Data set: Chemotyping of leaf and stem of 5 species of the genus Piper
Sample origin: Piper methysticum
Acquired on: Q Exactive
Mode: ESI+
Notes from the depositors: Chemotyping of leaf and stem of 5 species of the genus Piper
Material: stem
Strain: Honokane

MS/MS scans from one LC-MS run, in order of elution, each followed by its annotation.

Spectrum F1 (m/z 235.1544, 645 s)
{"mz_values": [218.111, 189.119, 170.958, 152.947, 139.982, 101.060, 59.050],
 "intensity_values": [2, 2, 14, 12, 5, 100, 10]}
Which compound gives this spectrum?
The ion is C11H23O5+.
Annotated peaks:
59.050: C3H7O+
101.060: C5H9O2+

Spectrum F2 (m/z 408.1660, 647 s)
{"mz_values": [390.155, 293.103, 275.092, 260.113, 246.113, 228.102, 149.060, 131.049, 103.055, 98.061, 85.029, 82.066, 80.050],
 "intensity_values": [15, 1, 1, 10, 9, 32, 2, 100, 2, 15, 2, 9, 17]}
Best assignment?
Likely formula C20H25NO8 ([M+H]+, ion C20H26NO8+). Likely class: Cinnamic acids and derivatives.
Annotated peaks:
80.050: C5H6N+
82.066: C5H8N+
98.061: C5H8NO+
131.049: C9H7O+
228.102: C14H14NO2+
246.113: C14H16NO3+
260.113: C11H18NO6+
390.155: C20H24NO7+ (H2O lost)

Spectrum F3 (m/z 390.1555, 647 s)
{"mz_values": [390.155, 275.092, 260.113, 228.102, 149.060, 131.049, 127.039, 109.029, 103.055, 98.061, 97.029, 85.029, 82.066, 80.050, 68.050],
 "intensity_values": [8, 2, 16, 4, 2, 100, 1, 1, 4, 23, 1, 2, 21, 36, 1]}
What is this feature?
The ion is C20H24NO7+.
Annotated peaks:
80.050: C5H6N+
82.066: C5H8N+
98.061: C5H8NO+
103.055: C8H7+
131.049: C9H7O+
260.113: C11H18NO6+
390.155: precursor

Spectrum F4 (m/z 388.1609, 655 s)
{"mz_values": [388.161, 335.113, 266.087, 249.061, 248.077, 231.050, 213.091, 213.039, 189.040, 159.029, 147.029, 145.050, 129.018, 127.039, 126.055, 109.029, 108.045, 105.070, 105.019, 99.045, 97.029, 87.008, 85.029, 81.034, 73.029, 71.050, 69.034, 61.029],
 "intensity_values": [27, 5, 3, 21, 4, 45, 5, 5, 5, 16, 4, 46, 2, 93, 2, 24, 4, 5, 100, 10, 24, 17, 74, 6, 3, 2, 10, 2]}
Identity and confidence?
Likely formula C17H22O9 ([M+NH4]+, ion C17H26NO9+). Likely class: Organooxygen compounds.
Chance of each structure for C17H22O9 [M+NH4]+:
O=C(O)CC(=O)OCC1OC(OCCc2ccccc2)C(O)C(O)C1O (in silico) 0.15
none of these 0.85
Annotated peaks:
69.034: C4H5O+
81.034: C5H5O+
85.029: C4H5O2+
87.008: C3H3O3+
97.029: C5H5O2+
99.045: C5H7O2+
105.019: C3H5O4+
105.070: C8H9+
109.029: C6H5O2+
127.039: C6H7O3+
145.050: C6H9O4+
159.029: C6H7O5+
189.040: C7H9O6+
213.039: C9H9O6+
213.091: C14H13O2+
231.050: C9H11O7+
249.061: C9H13O8+
335.113: C17H19O7+ (2 H2O + NH3 lost)
388.161: precursor

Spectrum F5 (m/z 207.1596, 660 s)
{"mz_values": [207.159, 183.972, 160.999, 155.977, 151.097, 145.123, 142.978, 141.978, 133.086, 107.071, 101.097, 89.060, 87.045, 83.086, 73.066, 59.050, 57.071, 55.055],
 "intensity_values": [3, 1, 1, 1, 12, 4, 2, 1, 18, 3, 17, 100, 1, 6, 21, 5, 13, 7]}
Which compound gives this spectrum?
Best structure, with high confidence: Triethylene glycol monobutyl ether, CCCCOCCOCCOCCO (C10H22O4, [M+H]+). Likely class: Organooxygen compounds.
Chance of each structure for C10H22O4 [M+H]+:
Triethylene glycol monobutyl ether, CCCCOCCOCCOCCO 0.95
none of these 0.05
Annotated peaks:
55.055: C4H7+
57.071: C4H9+
59.050: C3H7O+
73.066: C4H9O+
83.086: C6H11+
89.060: C4H9O2+
101.097: C6H13O+
133.086: C6H13O3+ (C4H10O lost)
145.123: C8H17O2+ (C2H6O2 lost)
151.097: C6H15O4+ (C4H8 lost)
207.159: precursor

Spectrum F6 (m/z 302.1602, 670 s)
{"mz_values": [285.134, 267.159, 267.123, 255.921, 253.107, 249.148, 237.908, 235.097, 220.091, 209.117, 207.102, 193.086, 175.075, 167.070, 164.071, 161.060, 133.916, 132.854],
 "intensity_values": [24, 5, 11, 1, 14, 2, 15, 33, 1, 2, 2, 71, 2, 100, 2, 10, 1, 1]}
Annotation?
Likely formula C14H20O6 ([M+NH4]+, ion C14H24NO6+).
Chance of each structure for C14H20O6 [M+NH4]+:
COC(=O)CC(O)CCc1cc(OC)c(O)c(OC)c1 (in silico) 0.19
none of these 0.81
Annotated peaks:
161.060: C10H9O2+
167.070: C9H11O3+
193.086: C11H13O3+
235.097: C13H15O4+ (CH9NO2 lost)
253.107: C13H17O5+ (CH7NO lost)
267.123: C14H19O5+ (H2O + NH3 lost)
285.134: C14H21O6+ (NH3 lost)

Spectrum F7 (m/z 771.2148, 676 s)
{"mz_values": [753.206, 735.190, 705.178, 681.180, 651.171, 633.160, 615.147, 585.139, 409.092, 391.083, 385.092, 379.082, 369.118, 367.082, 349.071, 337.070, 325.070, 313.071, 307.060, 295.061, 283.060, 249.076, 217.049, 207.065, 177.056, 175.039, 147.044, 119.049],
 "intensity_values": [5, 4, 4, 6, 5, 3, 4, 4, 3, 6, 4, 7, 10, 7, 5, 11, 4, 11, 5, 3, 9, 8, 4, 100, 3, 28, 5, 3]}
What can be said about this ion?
The ion is C37H39O18+. Likely class: Flavonoids.
Annotated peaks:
147.044: C9H7O2+
175.039: C10H7O3+
207.065: C11H11O4+
249.076: C13H13O5+
283.060: C16H11O5+
307.060: C18H11O5+
313.071: C17H13O6+
337.070: C19H13O6+
349.071: C20H13O6+
367.082: C20H15O7+
369.118: C17H21O9+
379.082: C21H15O7+
385.092: C20H17O8+
391.083: C22H15O7+
651.171: C33H31O14+
753.206: C37H37O17+ (H2O lost)

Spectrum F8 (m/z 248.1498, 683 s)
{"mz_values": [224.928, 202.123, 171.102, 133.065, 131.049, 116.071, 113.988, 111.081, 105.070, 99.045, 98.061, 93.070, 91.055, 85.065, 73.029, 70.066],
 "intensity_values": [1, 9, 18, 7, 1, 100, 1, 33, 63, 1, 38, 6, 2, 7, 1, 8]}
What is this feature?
The ion is C11H22NO5+. Likely class: Carboxylic acids and derivatives.
Annotated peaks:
70.066: C4H8N+
85.065: C5H9O+
93.070: C7H9+
98.061: C5H8NO+
105.070: C8H9+
111.081: C7H11O+
116.071: C5H10NO2+
133.065: C9H9O+
171.102: C9H15O3+ (C2H7NO2 lost)
